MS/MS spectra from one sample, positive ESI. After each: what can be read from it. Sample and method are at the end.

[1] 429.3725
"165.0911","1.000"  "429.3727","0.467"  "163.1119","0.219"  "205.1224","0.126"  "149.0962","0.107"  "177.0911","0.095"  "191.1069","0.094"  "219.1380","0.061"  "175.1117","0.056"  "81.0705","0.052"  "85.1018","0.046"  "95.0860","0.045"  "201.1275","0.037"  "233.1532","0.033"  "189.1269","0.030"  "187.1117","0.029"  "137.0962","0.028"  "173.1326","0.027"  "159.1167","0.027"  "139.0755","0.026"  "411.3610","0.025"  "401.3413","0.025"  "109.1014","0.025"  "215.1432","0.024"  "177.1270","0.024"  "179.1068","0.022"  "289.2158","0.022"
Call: The ion is C29H49O2+. Class: Prenol lipids. (p = 0.98). It comes off at 549 s.
Fragment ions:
  81.0705 C6H9+
  85.1018 C6H13+
  95.0860 C7H11+
  149.0962 C10H13O+
  163.1119 C11H15O+
  165.0911 C10H13O2+
  175.1117 C12H15O+
  177.0911 C11H13O2+
  191.1069 C12H15O2+
  205.1224 C13H17O2+
  219.1380 C14H19O2+
  429.3727 C29H49O2+ (precursor)

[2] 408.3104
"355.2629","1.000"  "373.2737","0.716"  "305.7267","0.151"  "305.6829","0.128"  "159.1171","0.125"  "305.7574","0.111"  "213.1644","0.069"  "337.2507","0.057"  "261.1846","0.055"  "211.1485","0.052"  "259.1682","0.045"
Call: The ion is C24H42NO4+. Class: Steroids and steroid derivatives. (p = 1.00). It comes off at 620 s.
Fragment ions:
  159.1171 C12H15+
  211.1485 C16H19+ loss of C8H23NO4
  213.1644 C16H21+ loss of C8H21NO4
  261.1846 C17H25O2+ loss of C7H17NO2
  355.2629 C24H35O2+ loss of 2 H2O + NH3
  373.2737 C24H37O3+ loss of H2O + NH3
Possible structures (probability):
  0.10 7alpha-hydroxy-3-oxo-5beta-cholan-24-oate, CC(CCC(=O)O)C1CCC2C3C(O)CC4CC(=O)CCC4(C)C3CCC12C as [M+NH4]+
  0.10 Apocholic acid, CC(CCC(=O)O)C1CCC2=C3CCC4CC(O)CCC4(C)C3CC(O)C21C as [M+NH4]+
  0.03 CC(CCC(=O)O)C1CCC2C3C(O)CC4CC(N)CCC4(C)C3CC(O)C12C as [M+H]+
  0.77 something else

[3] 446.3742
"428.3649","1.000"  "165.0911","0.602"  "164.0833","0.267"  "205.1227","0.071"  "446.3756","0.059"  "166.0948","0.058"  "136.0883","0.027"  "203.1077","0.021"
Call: Level 4: C27H47N3O2 | [M+H]+. It comes off at 577 s.
Fragment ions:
  164.0833 C10H12O2+•
  165.0911 C10H13O2+
  205.1227 C13H17O2+
  428.3649 C27H46N3O+ loss of H2O
  446.3756 C27H48N3O2+ (precursor)

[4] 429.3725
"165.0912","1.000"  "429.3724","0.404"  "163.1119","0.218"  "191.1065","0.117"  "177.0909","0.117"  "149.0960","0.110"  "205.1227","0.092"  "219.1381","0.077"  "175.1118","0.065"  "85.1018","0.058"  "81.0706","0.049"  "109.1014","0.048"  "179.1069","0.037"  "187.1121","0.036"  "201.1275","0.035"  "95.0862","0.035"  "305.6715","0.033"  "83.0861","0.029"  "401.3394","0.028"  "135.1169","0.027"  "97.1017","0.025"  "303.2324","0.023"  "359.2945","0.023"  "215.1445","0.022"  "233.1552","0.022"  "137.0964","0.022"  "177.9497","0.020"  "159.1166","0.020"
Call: The ion is C29H49O2+. Class: Prenol lipids. (p = 0.98). It comes off at 554 s.
Fragment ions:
  81.0706 C6H9+
  85.1018 C6H13+
  109.1014 C8H13+
  149.0960 C10H13O+
  163.1119 C11H15O+
  165.0912 C10H13O2+
  175.1118 C12H15O+
  177.0909 C11H13O2+
  191.1065 C12H15O2+
  205.1227 C13H17O2+
  219.1381 C14H19O2+
  429.3724 C29H49O2+ (precursor)
Possible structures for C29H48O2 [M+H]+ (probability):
  0.26 Cc1c(C)c2c(c(C)c1O)CCC(C)(C=CCC(C)CCCC(C)CCCC(C)C)O2
  0.74 something else

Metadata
Species: Mus musculus
Instrument: Q Exactive
Sample: health: healthy; material: feces; extract: methanol-water (4:1); method: C18 reverse phase, positive ESI, Q Exactive
Data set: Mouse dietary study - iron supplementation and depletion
